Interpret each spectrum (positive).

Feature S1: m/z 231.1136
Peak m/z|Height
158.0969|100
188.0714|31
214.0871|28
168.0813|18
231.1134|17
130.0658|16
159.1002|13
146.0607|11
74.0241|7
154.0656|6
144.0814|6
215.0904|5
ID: Neutral formula C13H14N2O2 ([M+H]+); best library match Tetrahydroharman-3-carboxylic acid, SMILES CC1NC(C(=O)O)Cc2c1[nH]c1ccccc21. No standard was run, so an isomer is possible. Elutes at 2.3 min.
Peak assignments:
74.0241 C2H4NO2+ (C11H11N lost)
130.0658 C9H8N+ indolylmethyl (quinolinium)
144.0814 C10H10N+ (C3H5NO2 lost)
146.0607 C9H8NO+ (C4H7NO lost)
154.0656 C11H8N+ (C2H7NO2 lost)
158.0969 C11H12N+ (C2H3NO2 lost)
168.0813 C12H10N+ (CH5NO2 lost)
188.0714 C11H10NO2+ (C2H5N lost)
214.0871 C13H12NO2+ (NH3 lost)
231.1134 C13H15N2O2+ precursor

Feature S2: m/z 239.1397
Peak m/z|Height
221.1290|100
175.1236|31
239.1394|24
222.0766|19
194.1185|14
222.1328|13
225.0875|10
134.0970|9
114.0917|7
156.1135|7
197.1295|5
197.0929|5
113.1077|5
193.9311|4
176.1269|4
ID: Composition C12H19N2O3+; not identified further. Elutes at 2.3 min.
Peak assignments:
113.1077 C6H13N2+ (C6H6O3 lost)
114.0917 C6H12NO+ (C6H7NO2 lost)
134.0970 C9H12N+ (C3H7NO3 lost)
175.1236 C11H15N2+ (CH2O2 + H2O lost)
194.1185 C11H16NO2+ (CH3NO lost)
197.0929 C9H13N2O3+ (C3H6 lost)
197.1295 C10H17N2O2+ (C2H2O lost)
221.1290 C12H17N2O2+ (H2O lost)
239.1394 C12H19N2O3+ precursor

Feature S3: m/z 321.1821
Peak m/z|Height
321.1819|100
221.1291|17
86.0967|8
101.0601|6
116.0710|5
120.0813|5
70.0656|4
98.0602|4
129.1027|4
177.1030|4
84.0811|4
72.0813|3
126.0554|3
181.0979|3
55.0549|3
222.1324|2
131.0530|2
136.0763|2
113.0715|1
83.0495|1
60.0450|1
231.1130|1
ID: Tentative composition C17H25N2O4+. Another ion of the same compound would help confirm this. Elutes at 2.3 min.
Peak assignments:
55.0549 C4H7+
60.0450 C2H6NO+
70.0656 C4H8N+
72.0813 C4H10N+
83.0495 C5H7O+
84.0811 C5H10N+
86.0967 C5H12N+
98.0602 C5H8NO+
101.0601 C5H9O2+
113.0715 C5H9N2O+
116.0710 C5H10NO2+
120.0813 C8H10N+
126.0554 C6H8NO2+ (C11H17NO2 lost)
129.1027 C6H13N2O+ (C11H12O3 lost)
136.0763 C8H10NO+ (C9H15NO3 lost)
177.1030 C10H13N2O+ (C7H12O3 lost)
181.0979 C9H13N2O2+ (C8H12O2 lost)
221.1291 C12H17N2O2+ (C5H8O2 lost)
231.1130 C13H15N2O2+ (C4H10O2 lost)
321.1819 C17H25N2O4+ precursor

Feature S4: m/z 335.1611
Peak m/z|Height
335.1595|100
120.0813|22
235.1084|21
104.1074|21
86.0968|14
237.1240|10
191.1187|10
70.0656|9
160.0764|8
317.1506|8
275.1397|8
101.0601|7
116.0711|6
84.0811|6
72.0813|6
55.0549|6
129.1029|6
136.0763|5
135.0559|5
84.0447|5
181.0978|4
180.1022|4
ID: Tentative composition C17H23N2O5+. Another ion of the same compound would help confirm this. Elutes at 2.4 min.
Peak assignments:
55.0549 C4H7+
70.0656 C4H8N+
72.0813 C4H10N+
84.0447 C4H6NO+
84.0811 C5H10N+
86.0968 C5H12N+
101.0601 C5H9O2+
104.1074 C5H14NO+
116.0711 C5H10NO2+
120.0813 C8H10N+
129.1029 C6H13N2O+
135.0559 C7H7N2O+
136.0763 C8H10NO+ (C9H13NO4 lost)
160.0764 C10H10NO+ (C7H13NO4 lost)
180.1022 C10H14NO2+ (C7H9NO3 lost)
181.0978 C9H13N2O2+ (C8H10O3 lost)
191.1187 C11H15N2O+ (C6H8O4 lost)
235.1084 C12H15N2O3+ (C5H8O2 lost)
237.1240 C12H17N2O3+ (C5H6O2 lost)
275.1397 C15H19N2O3+ (C2H4O2 lost)
317.1506 C17H21N2O4+ (H2O lost)
335.1595 C17H23N2O5+ precursor

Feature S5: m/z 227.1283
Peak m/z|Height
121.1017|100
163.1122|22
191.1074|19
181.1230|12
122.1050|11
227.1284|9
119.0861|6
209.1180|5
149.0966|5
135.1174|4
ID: Composition C12H19O4+; not identified further. Elutes at 2.6 min.
Peak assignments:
119.0861 C9H11+ (C3H8O4 lost)
121.1017 C9H13+ (C3H6O4 lost)
135.1174 C10H15+ (C2H4O4 lost)
149.0966 C10H13O+ (C2H6O3 lost)
163.1122 C11H15O+ (CH2O2 + H2O lost)
181.1230 C11H17O2+ (CH2O2 lost)
191.1074 C12H15O2+ (2 H2O lost)
209.1180 C12H17O3+ (H2O lost)
227.1284 C12H19O4+ precursor

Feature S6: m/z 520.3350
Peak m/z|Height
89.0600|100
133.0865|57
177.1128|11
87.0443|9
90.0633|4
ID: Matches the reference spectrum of undecaethylene glycol. Formula C22H46O12, ion [M+NH4]+, structure OCCOCCOCCOCCOCCOCCOCCOCCOCCOCCOCCO. Class: Organic oxygen compounds > Organooxygen compounds. Elutes at 2.6 min.
Peak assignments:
87.0443 C4H7O2+
89.0600 C4H9O2+ (piece *CCOCCO)
133.0865 C6H13O3+ (piece *CCOCCOCCO)
177.1128 C8H17O4+ (piece *CCOCCOCCOCCO)

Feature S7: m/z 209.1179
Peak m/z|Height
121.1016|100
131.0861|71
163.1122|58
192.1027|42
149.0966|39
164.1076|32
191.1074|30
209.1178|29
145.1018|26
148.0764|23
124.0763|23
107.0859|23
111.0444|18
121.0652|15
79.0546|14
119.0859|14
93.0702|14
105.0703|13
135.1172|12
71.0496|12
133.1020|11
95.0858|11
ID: Composition C12H17O3+; not identified further. Elutes at 2.7 min.
Peak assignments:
71.0496 C4H7O+ (C8H10O2 lost)
79.0546 C6H7+ (C6H10O3 lost)
93.0702 C7H9+ (C5H8O3 lost)
95.0858 C7H11+ (C5H6O3 lost)
105.0703 C8H9+ (C4H8O3 lost)
107.0859 C8H11+ (C4H6O3 lost)
111.0444 C6H7O2+ (C6H10O lost)
119.0859 C9H11+ (C3H6O3 lost)
121.0652 C8H9O+ (C4H8O2 lost)
121.1016 C9H13+ (C3H4O3 lost)
131.0861 C10H11+ (C2H6O3 lost)
133.1020 C10H13+ (C2H4O3 lost)
135.1172 C10H15+ (C2H2O3 lost)
145.1018 C11H13+ (CH2O2 + H2O lost)
149.0966 C10H13O+ (C2H4O2 lost)
163.1122 C11H15O+ (CH2O2 lost)
191.1074 C12H15O2+ (H2O lost)
209.1178 C12H17O3+ precursor

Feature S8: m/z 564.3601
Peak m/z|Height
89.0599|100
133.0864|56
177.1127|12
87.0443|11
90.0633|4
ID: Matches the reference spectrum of dodecaethylene glycol. Formula C24H50O13, ion [M+NH4]+, structure OCCOCCOCCOCCOCCOCCOCCOCCOCCOCCOCCOCCO. A positional isomer or stereoisomer could give the same spectrum. Elutes at 2.7 min.
Peak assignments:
87.0443 C4H7O2+
89.0599 C4H9O2+ (piece *CCOCCO)
133.0864 C6H13O3+ (piece *CCOCCOCCO)
177.1127 C8H17O4+ (piece *CCOCCOCCOCCO)

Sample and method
Sample origin: Homo sapiens
MS platform: Q Exactive
Preparation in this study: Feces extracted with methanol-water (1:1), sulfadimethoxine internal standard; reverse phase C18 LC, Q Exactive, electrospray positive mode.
Treatment: vegan diet
Material: feces
Material form: aqueous
Method: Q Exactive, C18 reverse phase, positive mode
Extract: methanol-water (1:1)
Data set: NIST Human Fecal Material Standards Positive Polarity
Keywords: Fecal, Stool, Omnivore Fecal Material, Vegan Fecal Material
